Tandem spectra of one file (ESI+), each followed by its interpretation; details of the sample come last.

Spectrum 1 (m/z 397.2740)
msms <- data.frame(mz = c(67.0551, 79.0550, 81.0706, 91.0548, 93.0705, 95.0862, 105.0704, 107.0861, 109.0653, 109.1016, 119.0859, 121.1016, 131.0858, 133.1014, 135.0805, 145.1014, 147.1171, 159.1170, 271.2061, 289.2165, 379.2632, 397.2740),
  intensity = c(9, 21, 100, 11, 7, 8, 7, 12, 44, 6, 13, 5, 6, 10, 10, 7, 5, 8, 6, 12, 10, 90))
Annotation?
C26H37O3+; most likely C26H36O3 as [M+H]+. No structure assigned. Estimated probability 0.82. Energy setting: 27.5.
Peak assignments: 67.0551 C5H7+; 79.0550 C6H7+; 81.0706 C6H9+; 91.0548 C7H7+; 93.0705 C7H9+; 95.0862 C7H11+; 105.0704 C8H9+; 107.0861 C8H11+; 109.0653 C7H9O+; 109.1016 C8H13+; 119.0859 C9H11+; 121.1016 C9H13+; 131.0858 C10H11+; 133.1014 C10H13+; 135.0805 C9H11O+; 145.1014 C11H13+; 147.1171 C11H15+; 159.1170 C12H15+; 271.2061 C19H27O+; 289.2165 C19H29O2+; 379.2632 C26H35O2+ (loss of H2O); 397.2740 C26H37O3+ (precursor)

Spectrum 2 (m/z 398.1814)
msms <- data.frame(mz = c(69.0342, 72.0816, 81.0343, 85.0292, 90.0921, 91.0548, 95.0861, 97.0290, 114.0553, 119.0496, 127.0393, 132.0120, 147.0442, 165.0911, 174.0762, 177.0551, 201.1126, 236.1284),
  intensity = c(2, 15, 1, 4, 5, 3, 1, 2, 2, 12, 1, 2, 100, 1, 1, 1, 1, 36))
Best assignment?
C19H28NO8+; most likely C19H27NO8 as [M+H]+. No structure assigned. Estimated probability 0.97. Energy setting: 27.5.
Peak assignments: 72.0816 C4H10N+; 90.0921 C4H12NO+; 119.0496 C8H7O+; 147.0442 C9H7O2+; 236.1284 C13H18NO3+

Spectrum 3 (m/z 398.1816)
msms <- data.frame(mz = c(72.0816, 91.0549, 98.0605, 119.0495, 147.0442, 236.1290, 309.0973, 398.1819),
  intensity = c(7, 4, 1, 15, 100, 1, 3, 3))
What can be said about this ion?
Ion formula C19H28NO8+; adduct and structure open. Estimated probability 0.99. Energy setting: 27.5.
Peak assignments: 72.0816 C4H10N+; 91.0549 C7H7+; 119.0495 C8H7O+; 147.0442 C9H7O2+; 398.1819 C19H28NO8+ (precursor)

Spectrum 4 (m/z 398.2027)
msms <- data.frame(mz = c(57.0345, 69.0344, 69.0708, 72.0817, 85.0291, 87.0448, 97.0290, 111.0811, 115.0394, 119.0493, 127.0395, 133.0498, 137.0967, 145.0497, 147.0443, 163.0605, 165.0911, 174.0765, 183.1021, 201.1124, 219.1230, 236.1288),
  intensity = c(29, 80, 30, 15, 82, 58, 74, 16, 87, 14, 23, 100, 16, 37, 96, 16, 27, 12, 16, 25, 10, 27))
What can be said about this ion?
Ion formula C16H32NO10+; adduct and structure open. Estimated probability 0.99. Energy setting: 27.5.
Peak assignments: 57.0345 C3H5O+; 69.0344 C4H5O+; 69.0708 C5H9+; 85.0291 C4H5O2+; 87.0448 C4H7O2+; 97.0290 C5H5O2+; 111.0811 C7H11O+; 115.0394 C5H7O3+; 119.0493 C8H7O+; 127.0395 C6H7O3+; 133.0498 C5H9O4+; 137.0967 C9H13O+; 145.0497 C6H9O4+; 147.0443 C9H7O2+; 163.0605 C6H11O5+; 165.0911 C10H13O2+; 174.0765 C7H12NO4+; 183.1021 C10H15O3+; 201.1124 C10H17O4+; 219.1230 C10H19O5+; 236.1288 C13H18NO3+

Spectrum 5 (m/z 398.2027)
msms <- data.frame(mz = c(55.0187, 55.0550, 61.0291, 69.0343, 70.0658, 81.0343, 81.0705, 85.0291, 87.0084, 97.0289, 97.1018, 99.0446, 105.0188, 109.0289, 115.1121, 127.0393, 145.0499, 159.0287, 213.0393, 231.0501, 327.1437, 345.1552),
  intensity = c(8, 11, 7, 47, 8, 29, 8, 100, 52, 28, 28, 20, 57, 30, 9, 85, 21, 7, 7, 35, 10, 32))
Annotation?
C16H32NO10+; most likely C16H28O10 as [M+NH4]+. No structure assigned. Estimated probability 0.95. Energy setting: 27.5.
Peak assignments: 55.0187 C3H3O+; 55.0550 C4H7+; 61.0291 C2H5O2+; 69.0343 C4H5O+; 81.0343 C5H5O+; 81.0705 C6H9+; 85.0291 C4H5O2+; 87.0084 C3H3O3+; 97.0289 C5H5O2+; 97.1018 C7H13+; 99.0446 C5H7O2+; 105.0188 C3H5O4+; 109.0289 C6H5O2+; 115.1121 C7H15O+; 127.0393 C6H7O3+; 145.0499 C6H9O4+; 159.0287 C6H7O5+; 213.0393 C9H9O6+; 327.1437 C16H23O7+ (loss of H9NO3); 345.1552 C16H25O8+ (loss of 2 H2O + NH3)

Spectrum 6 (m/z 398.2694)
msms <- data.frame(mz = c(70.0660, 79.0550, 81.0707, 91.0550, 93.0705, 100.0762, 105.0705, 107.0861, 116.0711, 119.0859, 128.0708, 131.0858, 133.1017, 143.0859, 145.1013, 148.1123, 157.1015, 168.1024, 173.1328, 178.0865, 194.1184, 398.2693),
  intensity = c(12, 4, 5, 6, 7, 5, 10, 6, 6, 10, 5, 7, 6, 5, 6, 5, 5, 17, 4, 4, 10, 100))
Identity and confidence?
Ion formula C25H36NO3+; adduct and structure open. Estimated probability 0.99. Energy setting: 27.5.
Peak assignments: 70.0660 C4H8N+; 79.0550 C6H7+; 81.0707 C6H9+; 91.0550 C7H7+; 93.0705 C7H9+; 100.0762 C5H10NO+; 105.0705 C8H9+; 107.0861 C8H11+; 116.0711 C5H10NO2+; 119.0859 C9H11+; 128.0708 C6H10NO2+; 131.0858 C10H11+; 133.1017 C10H13+; 143.0859 C11H11+; 145.1013 C11H13+; 148.1123 C10H14N+; 157.1015 C12H13+; 168.1024 C9H14NO2+; 173.1328 C13H17+; 178.0865 C10H12NO2+; 194.1184 C11H16NO2+; 398.2693 C25H36NO3+ (precursor)

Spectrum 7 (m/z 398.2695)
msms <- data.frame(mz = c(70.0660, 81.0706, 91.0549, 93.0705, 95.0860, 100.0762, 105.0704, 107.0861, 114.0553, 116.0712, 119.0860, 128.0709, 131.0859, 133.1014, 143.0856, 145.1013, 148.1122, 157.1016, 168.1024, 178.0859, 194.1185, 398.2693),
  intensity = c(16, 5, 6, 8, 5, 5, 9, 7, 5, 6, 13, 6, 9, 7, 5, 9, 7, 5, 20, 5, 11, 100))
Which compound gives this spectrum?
Ion formula C25H36NO3+; adduct and structure open. Estimated probability 0.99. Energy setting: 27.5.
Peak assignments: 70.0660 C4H8N+; 81.0706 C6H9+; 91.0549 C7H7+; 93.0705 C7H9+; 95.0860 C7H11+; 100.0762 C5H10NO+; 105.0704 C8H9+; 107.0861 C8H11+; 114.0553 C5H8NO2+; 116.0712 C5H10NO2+; 119.0860 C9H11+; 128.0709 C6H10NO2+; 131.0859 C10H11+; 133.1014 C10H13+; 143.0856 C11H11+; 145.1013 C11H13+; 148.1122 C10H14N+; 157.1016 C12H13+; 168.1024 C9H14NO2+; 178.0859 C10H12NO2+; 194.1185 C11H16NO2+; 398.2693 C25H36NO3+ (precursor)

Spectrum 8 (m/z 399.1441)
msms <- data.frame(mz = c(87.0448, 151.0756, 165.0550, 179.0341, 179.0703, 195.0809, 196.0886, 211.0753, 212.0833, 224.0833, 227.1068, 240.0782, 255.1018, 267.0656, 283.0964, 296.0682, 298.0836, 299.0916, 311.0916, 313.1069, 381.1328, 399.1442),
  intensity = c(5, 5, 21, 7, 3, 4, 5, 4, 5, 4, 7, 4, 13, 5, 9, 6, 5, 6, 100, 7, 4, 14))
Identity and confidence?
C22H23O7+; most likely C22H22O7 as [M+H]+. No structure assigned. Estimated probability 0.72. Energy setting: 27.5.
Peak assignments: 87.0448 C4H7O2+; 151.0756 C9H11O2+; 165.0550 C9H9O3+; 179.0341 C9H7O4+; 211.0753 C14H11O2+; 227.1068 C15H15O2+; 255.1018 C16H15O3+; 267.0656 C16H11O4+; 283.0964 C17H15O4+; 299.0916 C17H15O5+; 311.0916 C18H15O5+ (loss of C4H8O2); 313.1069 C18H17O5+ (loss of C4H6O2); 399.1442 C22H23O7+ (precursor)

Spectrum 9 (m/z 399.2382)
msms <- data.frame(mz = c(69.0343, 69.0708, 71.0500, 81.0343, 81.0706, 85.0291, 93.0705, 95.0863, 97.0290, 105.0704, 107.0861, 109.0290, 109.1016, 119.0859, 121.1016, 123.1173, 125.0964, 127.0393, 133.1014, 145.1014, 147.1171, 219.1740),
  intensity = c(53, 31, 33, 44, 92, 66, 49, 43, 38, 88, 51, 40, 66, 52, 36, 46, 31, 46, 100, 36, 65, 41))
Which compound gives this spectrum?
Ion formula C21H35O7+; adduct and structure open. Estimated probability 0.99. Energy setting: 27.5.
Peak assignments: 69.0343 C4H5O+; 69.0708 C5H9+; 71.0500 C4H7O+; 81.0343 C5H5O+; 81.0706 C6H9+; 85.0291 C4H5O2+; 93.0705 C7H9+; 95.0863 C7H11+; 97.0290 C5H5O2+; 105.0704 C8H9+; 107.0861 C8H11+; 109.0290 C6H5O2+; 109.1016 C8H13+; 119.0859 C9H11+; 121.1016 C9H13+; 123.1173 C9H15+; 125.0964 C8H13O+; 127.0393 C6H7O3+; 133.1014 C10H13+; 145.1014 C11H13+; 147.1171 C11H15+; 219.1740 C15H23O+

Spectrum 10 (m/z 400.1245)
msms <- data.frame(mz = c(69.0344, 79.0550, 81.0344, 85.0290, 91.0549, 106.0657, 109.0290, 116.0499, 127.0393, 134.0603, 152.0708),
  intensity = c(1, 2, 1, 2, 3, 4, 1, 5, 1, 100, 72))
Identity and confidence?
Ion formula C17H22NO10+; adduct and structure open. Estimated probability 0.98. Energy setting: 27.5.
Peak assignments: 106.0657 C7H8N+; 116.0499 C8H6N+; 134.0603 C8H8NO+; 152.0708 C8H10NO2+

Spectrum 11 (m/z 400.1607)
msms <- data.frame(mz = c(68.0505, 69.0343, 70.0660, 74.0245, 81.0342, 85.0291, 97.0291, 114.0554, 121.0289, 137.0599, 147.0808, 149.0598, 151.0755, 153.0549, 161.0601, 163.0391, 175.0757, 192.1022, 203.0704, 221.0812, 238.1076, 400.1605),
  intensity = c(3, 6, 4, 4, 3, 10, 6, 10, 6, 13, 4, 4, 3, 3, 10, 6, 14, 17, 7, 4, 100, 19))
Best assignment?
C18H26NO9+; most likely C18H25NO9 as [M+H]+. No structure assigned. Estimated probability 0.94. Energy setting: 27.5.
Peak assignments: 69.0343 C4H5O+; 70.0660 C4H8N+; 74.0245 C2H4NO2+; 85.0291 C4H5O2+; 97.0291 C5H5O2+; 114.0554 C5H8NO2+; 121.0289 C7H5O2+; 137.0599 C8H9O2+; 147.0808 C10H11O+; 149.0598 C9H9O2+; 161.0601 C10H9O2+; 163.0391 C9H7O3+; 175.0757 C11H11O2+; 192.1022 C11H14NO2+; 203.0704 C12H11O3+; 221.0812 C12H13O4+; 238.1076 C12H16NO4+; 400.1605 C18H26NO9+ (precursor)

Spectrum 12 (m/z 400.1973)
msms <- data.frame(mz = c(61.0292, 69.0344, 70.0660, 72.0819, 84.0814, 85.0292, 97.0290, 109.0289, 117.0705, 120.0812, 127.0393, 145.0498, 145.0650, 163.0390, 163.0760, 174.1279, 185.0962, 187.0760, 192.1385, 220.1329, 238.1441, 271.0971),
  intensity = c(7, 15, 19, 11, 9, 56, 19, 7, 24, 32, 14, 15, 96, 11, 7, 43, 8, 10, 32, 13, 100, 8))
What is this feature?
C19H30NO8+; most likely C19H29NO8 as [M+H]+. No structure assigned. Estimated probability 0.94. Energy setting: 27.5.
Peak assignments: 61.0292 C2H5O2+; 69.0344 C4H5O+; 70.0660 C4H8N+; 72.0819 C4H10N+; 84.0814 C5H10N+; 85.0292 C4H5O2+; 97.0290 C5H5O2+; 109.0289 C6H5O2+; 117.0705 C9H9+; 120.0812 C8H10N+; 127.0393 C6H7O3+; 145.0498 C6H9O4+; 145.0650 C10H9O+; 163.0390 C9H7O3+; 163.0760 C10H11O2+; 174.1279 C12H16N+; 185.0962 C13H13O+; 187.0760 C12H11O2+; 192.1385 C12H18NO+; 220.1329 C13H18NO2+; 238.1441 C13H20NO3+; 271.0971 C16H15O4+

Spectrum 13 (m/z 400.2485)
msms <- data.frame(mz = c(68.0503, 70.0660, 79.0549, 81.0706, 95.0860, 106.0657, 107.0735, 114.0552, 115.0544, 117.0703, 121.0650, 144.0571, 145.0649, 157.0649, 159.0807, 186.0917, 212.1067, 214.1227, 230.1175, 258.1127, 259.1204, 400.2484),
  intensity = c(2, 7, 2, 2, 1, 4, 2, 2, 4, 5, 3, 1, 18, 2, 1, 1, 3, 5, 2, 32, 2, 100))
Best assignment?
Ion formula C24H34NO4+; adduct and structure open. Estimated probability 0.95. Energy setting: 27.5.
Peak assignments: 68.0503 C4H6N+; 70.0660 C4H8N+; 79.0549 C6H7+; 81.0706 C6H9+; 95.0860 C7H11+; 106.0657 C7H8N+; 114.0552 C5H8NO2+; 115.0544 C9H7+; 117.0703 C9H9+; 121.0650 C8H9O+; 145.0649 C10H9O+; 157.0649 C11H9O+; 159.0807 C11H11O+; 186.0917 C12H12NO+; 212.1067 C14H14NO+; 214.1227 C14H16NO+; 230.1175 C14H16NO2+; 258.1127 C15H16NO3+; 400.2484 C24H34NO4+ (precursor)

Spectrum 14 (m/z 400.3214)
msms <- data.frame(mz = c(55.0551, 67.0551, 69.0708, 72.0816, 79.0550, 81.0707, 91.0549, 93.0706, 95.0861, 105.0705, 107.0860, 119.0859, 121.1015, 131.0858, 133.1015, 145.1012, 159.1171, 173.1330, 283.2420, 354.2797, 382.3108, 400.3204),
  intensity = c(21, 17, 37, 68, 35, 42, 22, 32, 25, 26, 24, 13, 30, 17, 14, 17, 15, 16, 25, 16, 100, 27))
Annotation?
Ion formula C26H42NO2+; adduct and structure open. Estimated probability 0.99. Energy setting: 27.5.
Peak assignments: 55.0551 C4H7+; 67.0551 C5H7+; 69.0708 C5H9+; 72.0816 C4H10N+; 79.0550 C6H7+; 81.0707 C6H9+; 91.0549 C7H7+; 93.0706 C7H9+; 95.0861 C7H11+; 105.0705 C8H9+; 107.0860 C8H11+; 119.0859 C9H11+; 121.1015 C9H13+; 131.0858 C10H11+; 133.1015 C10H13+; 145.1012 C11H13+; 159.1171 C12H15+; 173.1330 C13H17+; 283.2420 C21H31+; 354.2797 C24H36NO+ (loss of C2H6O); 382.3108 C26H40NO+ (loss of H2O); 400.3204 C26H42NO2+ (precursor)

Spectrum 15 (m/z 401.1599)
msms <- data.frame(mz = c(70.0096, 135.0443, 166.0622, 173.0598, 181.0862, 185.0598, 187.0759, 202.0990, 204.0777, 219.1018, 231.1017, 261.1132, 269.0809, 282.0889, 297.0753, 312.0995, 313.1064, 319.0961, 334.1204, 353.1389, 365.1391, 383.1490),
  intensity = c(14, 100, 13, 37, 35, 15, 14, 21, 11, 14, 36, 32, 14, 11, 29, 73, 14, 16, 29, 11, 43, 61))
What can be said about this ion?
Level 3: C22H24O7 | [M+H]+ | aschantin or isomer | COc1cc(C2OCC3C(c4ccc5c(c4)OCO5)OCC23)cc(OC)c1OC. Energy setting: 27.5.
Peak assignments: 135.0443 C8H7O2+; 173.0598 C11H9O2+; 181.0862 C10H13O3+; 185.0598 C12H9O2+; 187.0759 C12H11O2+; 202.0990 C13H14O2+•; 204.0777 C12H12O3+•; 219.1018 C13H15O3+; 231.1017 C14H15O3+; 261.1132 C15H17O4+; 282.0889 C17H14O4+•; 312.0995 C18H16O5+•; 334.1204 C21H18O4+•; 353.1389 C21H21O5+ (loss of CH4O2); 365.1391 C22H21O5+ (loss of 2 H2O); 383.1490 C22H23O6+ (loss of H2O)

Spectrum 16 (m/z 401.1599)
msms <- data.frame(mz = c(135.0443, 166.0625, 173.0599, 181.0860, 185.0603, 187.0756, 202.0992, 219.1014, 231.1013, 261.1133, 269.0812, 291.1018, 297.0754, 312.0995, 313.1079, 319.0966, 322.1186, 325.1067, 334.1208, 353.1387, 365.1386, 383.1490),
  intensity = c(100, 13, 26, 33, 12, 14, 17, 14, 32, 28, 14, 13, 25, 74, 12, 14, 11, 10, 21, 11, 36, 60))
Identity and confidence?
[M+H]+ of C22H24O7. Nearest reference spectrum aschantin, COc1cc(C2OCC3C(c4ccc5c(c4)OCO5)OCC23)cc(OC)c1OC; the fit is partial, so an isomer is as likely. Energy setting: 27.5.
Peak assignments: 135.0443 C8H7O2+; 173.0599 C11H9O2+; 181.0860 C10H13O3+; 185.0603 C12H9O2+; 187.0756 C12H11O2+; 202.0992 C13H14O2+•; 219.1014 C13H15O3+; 231.1013 C14H15O3+; 261.1133 C15H17O4+; 291.1018 C19H15O3+; 312.0995 C18H16O5+•; 313.1079 C18H17O5+ (loss of C4H8O2); 319.0966 C20H15O4+ (loss of C2H10O3); 334.1208 C21H18O4+•; 353.1387 C21H21O5+ (loss of CH4O2); 365.1386 C22H21O5+ (loss of 2 H2O); 383.1490 C22H23O6+ (loss of H2O)

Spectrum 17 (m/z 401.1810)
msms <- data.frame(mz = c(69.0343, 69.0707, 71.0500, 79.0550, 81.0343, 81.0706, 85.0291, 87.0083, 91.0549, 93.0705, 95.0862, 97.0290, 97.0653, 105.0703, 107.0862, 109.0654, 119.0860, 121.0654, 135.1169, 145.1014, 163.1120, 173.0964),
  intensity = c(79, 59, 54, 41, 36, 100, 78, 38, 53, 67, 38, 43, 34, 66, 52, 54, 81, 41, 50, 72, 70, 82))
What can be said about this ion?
C19H29O9+; most likely C19H28O9 as [M+H]+. No structure assigned. Estimated probability 0.92. Energy setting: 27.5.
Peak assignments: 69.0343 C4H5O+; 69.0707 C5H9+; 71.0500 C4H7O+; 79.0550 C6H7+; 81.0343 C5H5O+; 81.0706 C6H9+; 85.0291 C4H5O2+; 87.0083 C3H3O3+; 91.0549 C7H7+; 93.0705 C7H9+; 95.0862 C7H11+; 97.0290 C5H5O2+; 97.0653 C6H9O+; 105.0703 C8H9+; 107.0862 C8H11+; 109.0654 C7H9O+; 119.0860 C9H11+; 121.0654 C8H9O+; 135.1169 C10H15+; 145.1014 C11H13+; 163.1120 C11H15O+; 173.0964 C12H13O+

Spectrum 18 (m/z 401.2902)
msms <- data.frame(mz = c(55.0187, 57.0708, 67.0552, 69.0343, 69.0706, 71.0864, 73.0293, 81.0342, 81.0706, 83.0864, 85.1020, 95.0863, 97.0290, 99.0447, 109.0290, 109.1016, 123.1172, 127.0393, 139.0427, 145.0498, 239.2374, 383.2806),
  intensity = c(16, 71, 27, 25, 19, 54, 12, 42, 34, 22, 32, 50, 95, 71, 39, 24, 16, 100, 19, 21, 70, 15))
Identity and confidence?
Ion formula C22H41O6+; adduct and structure open. Estimated probability 1.00. Energy setting: 27.5.
Peak assignments: 55.0187 C3H3O+; 57.0708 C4H9+; 67.0552 C5H7+; 69.0343 C4H5O+; 69.0706 C5H9+; 71.0864 C5H11+; 73.0293 C3H5O2+; 81.0342 C5H5O+; 81.0706 C6H9+; 83.0864 C6H11+; 85.1020 C6H13+; 95.0863 C7H11+; 97.0290 C5H5O2+; 99.0447 C5H7O2+; 109.0290 C6H5O2+; 109.1016 C8H13+; 123.1172 C9H15+; 127.0393 C6H7O3+; 145.0498 C6H9O4+; 239.2374 C16H31O+; 383.2806 C22H39O5+ (loss of H2O)

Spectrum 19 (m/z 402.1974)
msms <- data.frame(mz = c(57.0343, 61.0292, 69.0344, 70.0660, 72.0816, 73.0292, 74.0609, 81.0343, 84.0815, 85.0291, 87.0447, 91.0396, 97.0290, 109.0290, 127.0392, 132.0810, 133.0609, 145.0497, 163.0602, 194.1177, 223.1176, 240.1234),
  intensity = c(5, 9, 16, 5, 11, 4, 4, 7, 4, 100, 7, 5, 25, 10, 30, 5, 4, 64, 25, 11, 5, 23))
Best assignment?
Ion formula C15H32NO11+; adduct and structure open. Likely class: Organooxygen compounds. Estimated probability 1.00. Energy setting: 27.5.
Peak assignments: 57.0343 C3H5O+; 61.0292 C2H5O2+; 69.0344 C4H5O+; 81.0343 C5H5O+; 85.0291 C4H5O2+; 87.0447 C4H7O2+; 91.0396 C3H7O3+; 97.0290 C5H5O2+; 109.0290 C6H5O2+; 127.0392 C6H7O3+; 145.0497 C6H9O4+; 163.0602 C6H11O5+; 194.1177 C11H16NO2+; 223.1176 C9H19O6+; 240.1234 C12H18NO4+

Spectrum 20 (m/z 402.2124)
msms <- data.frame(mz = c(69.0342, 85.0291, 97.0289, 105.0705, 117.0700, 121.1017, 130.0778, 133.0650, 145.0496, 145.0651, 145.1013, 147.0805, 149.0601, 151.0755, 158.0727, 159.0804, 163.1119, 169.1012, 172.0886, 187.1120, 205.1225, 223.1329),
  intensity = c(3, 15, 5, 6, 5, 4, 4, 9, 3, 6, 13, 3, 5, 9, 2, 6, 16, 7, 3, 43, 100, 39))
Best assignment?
C19H32NO8+; most likely C19H28O8 as [M+NH4]+. No structure assigned. Estimated probability 0.99. Energy setting: 27.5.
Peak assignments: 85.0291 C4H5O2+; 97.0289 C5H5O2+; 105.0705 C8H9+; 117.0700 C9H9+; 121.1017 C9H13+; 133.0650 C9H9O+; 145.0651 C10H9O+; 145.1013 C11H13+; 149.0601 C9H9O2+; 151.0755 C9H11O2+; 159.0804 C11H11O+; 163.1119 C11H15O+; 169.1012 C13H13+; 187.1120 C13H15O+; 205.1225 C13H17O2+; 223.1329 C13H19O3+

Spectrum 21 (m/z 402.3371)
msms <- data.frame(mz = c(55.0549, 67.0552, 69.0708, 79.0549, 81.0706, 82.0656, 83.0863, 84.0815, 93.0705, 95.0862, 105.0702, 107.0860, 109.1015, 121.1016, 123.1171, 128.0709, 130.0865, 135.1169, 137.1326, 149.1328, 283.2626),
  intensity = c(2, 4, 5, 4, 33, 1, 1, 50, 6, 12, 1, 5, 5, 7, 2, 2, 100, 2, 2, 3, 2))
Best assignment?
C26H44NO2+; most likely C26H43NO2 as [M+H]+. No structure assigned. Likely class: Prenol lipids. Estimated probability 0.73. Energy setting: 27.5.
Peak assignments: 69.0708 C5H9+; 81.0706 C6H9+; 84.0815 C5H10N+; 93.0705 C7H9+; 95.0862 C7H11+; 107.0860 C8H11+; 109.1015 C8H13+; 121.1016 C9H13+; 130.0865 C6H12NO2+

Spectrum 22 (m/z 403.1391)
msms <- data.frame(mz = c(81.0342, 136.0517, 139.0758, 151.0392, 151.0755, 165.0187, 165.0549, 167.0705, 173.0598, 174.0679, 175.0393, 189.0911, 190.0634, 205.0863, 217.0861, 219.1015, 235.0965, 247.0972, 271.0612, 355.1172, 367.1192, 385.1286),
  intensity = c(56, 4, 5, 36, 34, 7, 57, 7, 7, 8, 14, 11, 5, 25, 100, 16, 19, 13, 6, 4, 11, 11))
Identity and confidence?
C21H23O8+; most likely C21H22O8 as [M+H]+. No structure assigned. Likely class: Furanoid lignans. Estimated probability 0.98. Energy setting: 27.5.
Peak assignments: 81.0342 C5H5O+; 139.0758 C8H11O2+; 151.0392 C8H7O3+; 151.0755 C9H11O2+; 165.0187 C8H5O4+; 165.0549 C9H9O3+; 167.0705 C9H11O3+; 173.0598 C11H9O2+; 175.0393 C10H7O3+; 189.0911 C12H13O2+; 205.0863 C12H13O3+; 217.0861 C13H13O3+; 219.1015 C13H15O3+; 235.0965 C13H15O4+; 247.0972 C14H15O4+; 271.0612 C15H11O5+; 367.1192 C21H19O6+ (loss of 2 H2O); 385.1286 C21H21O7+ (loss of H2O)

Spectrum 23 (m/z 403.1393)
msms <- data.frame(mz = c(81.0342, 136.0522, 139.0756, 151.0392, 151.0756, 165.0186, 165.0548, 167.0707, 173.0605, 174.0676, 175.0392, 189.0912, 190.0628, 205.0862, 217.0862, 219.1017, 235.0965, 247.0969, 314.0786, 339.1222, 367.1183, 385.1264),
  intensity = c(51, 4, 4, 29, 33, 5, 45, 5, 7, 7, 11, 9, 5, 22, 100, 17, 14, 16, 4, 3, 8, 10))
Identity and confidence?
C21H23O8+; most likely C21H22O8 as [M+H]+. No structure assigned. Likely class: Furanoid lignans. Estimated probability 0.98. Energy setting: 27.5.
Peak assignments: 81.0342 C5H5O+; 151.0392 C8H7O3+; 151.0756 C9H11O2+; 165.0186 C8H5O4+; 165.0548 C9H9O3+; 167.0707 C9H11O3+; 173.0605 C11H9O2+; 175.0392 C10H7O3+; 189.0912 C12H13O2+; 205.0862 C12H13O3+; 217.0862 C13H13O3+; 219.1017 C13H15O3+; 235.0965 C13H15O4+; 247.0969 C14H15O4+; 367.1183 C21H19O6+ (loss of 2 H2O)

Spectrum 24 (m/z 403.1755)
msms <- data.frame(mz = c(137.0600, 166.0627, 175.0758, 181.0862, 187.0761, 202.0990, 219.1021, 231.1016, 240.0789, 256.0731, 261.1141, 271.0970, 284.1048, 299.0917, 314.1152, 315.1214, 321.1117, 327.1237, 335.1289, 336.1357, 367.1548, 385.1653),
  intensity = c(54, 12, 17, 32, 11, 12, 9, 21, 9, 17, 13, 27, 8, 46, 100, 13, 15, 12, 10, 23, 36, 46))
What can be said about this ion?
C22H27O7+; most likely C22H26O7 as [M+H]+. No structure assigned. Likely class: Furanoid lignans. Estimated probability 0.88. Energy setting: 27.5.
Peak assignments: 137.0600 C8H9O2+; 166.0627 C9H10O3+•; 175.0758 C11H11O2+; 181.0862 C10H13O3+; 187.0761 C12H11O2+; 202.0990 C13H14O2+•; 219.1021 C13H15O3+; 231.1016 C14H15O3+; 256.0731 C15H12O4+•; 271.0970 C16H15O4+; 299.0917 C17H15O5+; 314.1152 C18H18O5+•; 327.1237 C19H19O5+ (loss of C3H8O2); 335.1289 C21H19O4+ (loss of CH8O3); 336.1357 C21H20O4+•; 367.1548 C22H23O5+ (loss of 2 H2O); 385.1653 C22H25O6+ (loss of H2O)
Ranked candidates for C22H26O7 [M+H]+: COc1cc(C2OCC3C(c4cc(OC)c(OC)c(OC)c4)OCC23)ccc1O: 0.18; none of these: 0.82

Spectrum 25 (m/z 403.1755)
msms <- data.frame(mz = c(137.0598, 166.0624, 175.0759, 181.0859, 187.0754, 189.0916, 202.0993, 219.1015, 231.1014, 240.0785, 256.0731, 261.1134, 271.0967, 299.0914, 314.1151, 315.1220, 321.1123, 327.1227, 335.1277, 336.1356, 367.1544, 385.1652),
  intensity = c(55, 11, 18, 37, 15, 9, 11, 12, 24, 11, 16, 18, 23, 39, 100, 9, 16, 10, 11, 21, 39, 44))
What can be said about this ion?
C22H27O7+; most likely C22H26O7 as [M+H]+. No structure assigned. Likely class: Furanoid lignans. Estimated probability 0.88. Energy setting: 27.5.
Peak assignments: 137.0598 C8H9O2+; 166.0624 C9H10O3+•; 175.0759 C11H11O2+; 181.0859 C10H13O3+; 187.0754 C12H11O2+; 189.0916 C12H13O2+; 202.0993 C13H14O2+•; 219.1015 C13H15O3+; 231.1014 C14H15O3+; 240.0785 C15H12O3+•; 256.0731 C15H12O4+•; 261.1134 C15H17O4+; 271.0967 C16H15O4+; 299.0914 C17H15O5+; 314.1151 C18H18O5+•; 321.1123 C20H17O4+ (loss of C2H10O3); 327.1227 C19H19O5+ (loss of C3H8O2); 335.1277 C21H19O4+ (loss of CH8O3); 336.1356 C21H20O4+•; 367.1544 C22H23O5+ (loss of 2 H2O); 385.1652 C22H25O6+ (loss of H2O)
Ranked candidates for C22H26O7 [M+H]+: COc1cc(C2OCC3C(c4cc(OC)c(OC)c(OC)c4)OCC23)ccc1O: 0.18; none of these: 0.82

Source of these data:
Species named by the depositors: Zanthoxylum armatum
Mass spectrometer: Q Exactive
Data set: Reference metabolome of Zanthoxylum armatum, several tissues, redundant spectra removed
